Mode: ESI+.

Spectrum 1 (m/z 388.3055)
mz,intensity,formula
255.2320,999,C16H31O2+ (loss of C5H11NO3)
160.0969,914,C7H14NO3+
388.3062,337,C21H42NO5+ (precursor)
100.0756,243,C5H10NO+
116.0706,184,C5H10NO2+
178.1073,78,C7H16NO4+
128.0704,63,C6H10NO2+
118.0859,36,
95.0857,27,
Tentative composition C21H42NO5+. Confidence 0.87. Elutes at 401 s.

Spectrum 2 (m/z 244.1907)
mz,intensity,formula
163.1481,999,C12H19+ (loss of CH7NO3)
181.1586,745,C12H21O+ (loss of CH5NO2)
83.0856,691,C6H11+ (loss of C7H15NO3)
97.1012,618,C7H13+ (loss of C6H13NO3)
81.0700,570,C6H9+ (loss of C7H17NO3)
121.1012,473,C9H13+ (loss of C4H13NO3)
95.0855,379,C7H11+ (loss of C6H15NO3)
107.0855,363,C8H11+ (loss of C5H15NO3)
93.0699,199,C7H9+ (loss of C6H17NO3)
226.1806,182,C13H24NO2+ (loss of H2O)
111.0804,168,C7H11O+ (loss of C6H15NO2)
97.0648,152,C6H9O+ (loss of C7H17NO2)
244.1892,133,C13H26NO3+ (precursor)
198.1854,123,C12H24NO+ (loss of CH2O2)
109.1011,105,C8H13+ (loss of C5H13NO3)
79.0544,103,C6H7+ (loss of C7H19NO3)
111.1168,97,C8H15+ (loss of C5H11NO3)
209.1533,89,C13H21O2+ (loss of H2O + NH3)
125.0963,84,C8H13O+ (loss of C5H13NO2)
85.0650,83,C5H9O+ (loss of C8H17NO2)
173.1329,77,C13H17+ (loss of H9NO3)
135.1168,76,C10H15+ (loss of C3H11NO3)
Ion formula C13H26NO3+; adduct and structure open. Confidence 1.00. Elutes at 401 s.

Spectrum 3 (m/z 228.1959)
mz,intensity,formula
95.0855,999,C7H11+ (loss of C6H15NO2)
175.1481,752,C13H19+ (loss of 2 H2O + NH3)
109.1012,630,C8H13+ (loss of C5H13NO2)
81.0700,409,C6H9+ (loss of C7H17NO2)
83.0856,387,C6H11+ (loss of C7H15NO2)
193.1586,317,C13H21O+ (loss of H2O + NH3)
97.1012,300,C7H13+ (loss of C6H13NO2)
133.1012,222,C10H13+ (loss of C3H13NO2)
119.0855,212,C9H11+ (loss of C4H15NO2)
228.1962,128,C13H26NO2+ (precursor)
147.1170,122,C11H15+ (loss of C2H11NO2)
93.0699,122,C7H9+ (loss of C6H17NO2)
151.1481,103,C11H19+ (loss of C2H7NO2)
111.0804,97,C7H11O+ (loss of C6H15NO)
97.0647,94,C6H9O+ (loss of C7H17NO)
149.1325,86,C11H17+ (loss of C2H9NO2)
107.0854,80,C8H11+ (loss of C5H15NO2)
123.1166,79,C9H15+ (loss of C4H11NO2)
135.1169,78,C10H15+ (loss of C3H11NO2)
211.1690,78,C13H23O2+ (loss of NH3)
105.0699,77,C8H9+ (loss of C5H17NO2)
137.0961,74,
Ion formula C13H26NO2+; adduct and structure open. Likely class: Fatty Acyls. Confidence 1.00. Elutes at 404 s.

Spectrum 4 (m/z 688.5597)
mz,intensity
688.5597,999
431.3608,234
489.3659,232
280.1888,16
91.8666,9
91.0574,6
Not annotated. Elutes at 406 s.

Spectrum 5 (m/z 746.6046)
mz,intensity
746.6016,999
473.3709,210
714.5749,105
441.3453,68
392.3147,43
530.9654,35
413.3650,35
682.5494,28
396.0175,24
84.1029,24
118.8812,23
Not annotated. Elutes at 406 s.

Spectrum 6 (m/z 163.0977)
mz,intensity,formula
122.0713,999,C6H8N3+ (loss of C2H3N)
163.0978,879,C8H11N4+ (precursor)
136.0869,395,C7H10N3+ (loss of HCN)
81.0448,300,C4H5N2+ (loss of C4H6N2)
82.0527,232,
123.0790,230,C6H9N3+•
140.0818,162,
95.0604,105,C5H7N2+ (loss of C3H4N2)
97.0760,96,C5H9N2+ (loss of C3H2N2)
121.0760,32,
120.0555,26,
105.0338,22,
Ion formula C8H11N4+; adduct and structure open. Confidence 1.00. Elutes at 408 s.

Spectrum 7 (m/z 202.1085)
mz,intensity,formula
161.0822,999,C8H9N4+ (loss of C2H3N)
202.1088,296,C10H12N5+ (precursor)
120.0556,256,C6H6N3+ (loss of C4H6N2)
179.0928,150,
93.0447,89,C5H5N2+ (loss of C5H7N3)
79.0293,77,C4H3N2+ (loss of C6H9N3)
134.0714,57,C7H8N3+ (loss of C3H4N2)
121.0634,54,
175.0984,46,C9H11N4+ (loss of HCN)
162.0900,35,
138.0663,30,
119.0605,27,
160.0864,22,
Ion formula C10H12N5+; adduct and structure open. Confidence 0.99. Elutes at 411 s.

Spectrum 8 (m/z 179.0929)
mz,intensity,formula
137.0822,999,C6H9N4+ (loss of C2H2O)
95.0604,244,C5H7N2+ (loss of C3H4N2O)
179.0930,239,C8H11N4O+ (precursor)
138.1026,69,
138.0663,65,C6H8N3O+ (loss of C2H3N)
120.0557,56,C6H6N3+ (loss of C2H5NO)
96.0557,55,C4H6N3+ (loss of C4H5NO)
97.0396,52,C4H5N2O+ (loss of C4H6N2)
110.0713,51,C5H8N3+ (loss of C3H3NO)
161.0824,47,C8H9N4+ (loss of H2O)
136.0872,42,C7H10N3+ (loss of HNCO)
151.0285,39,
162.1021,36,
81.0447,36,
97.0760,33,
124.0870,28,
111.0552,26,
111.0913,24,
121.0760,22,
Ion formula C8H11N4O+; adduct and structure open. Confidence 1.00. Elutes at 412 s.

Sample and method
Source given for the study: environmental samples
MS platform: Q Exactive
Sample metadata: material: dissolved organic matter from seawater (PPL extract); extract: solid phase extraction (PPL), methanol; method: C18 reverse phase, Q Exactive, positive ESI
Dataset: Lab ETNP 2017 and 2018
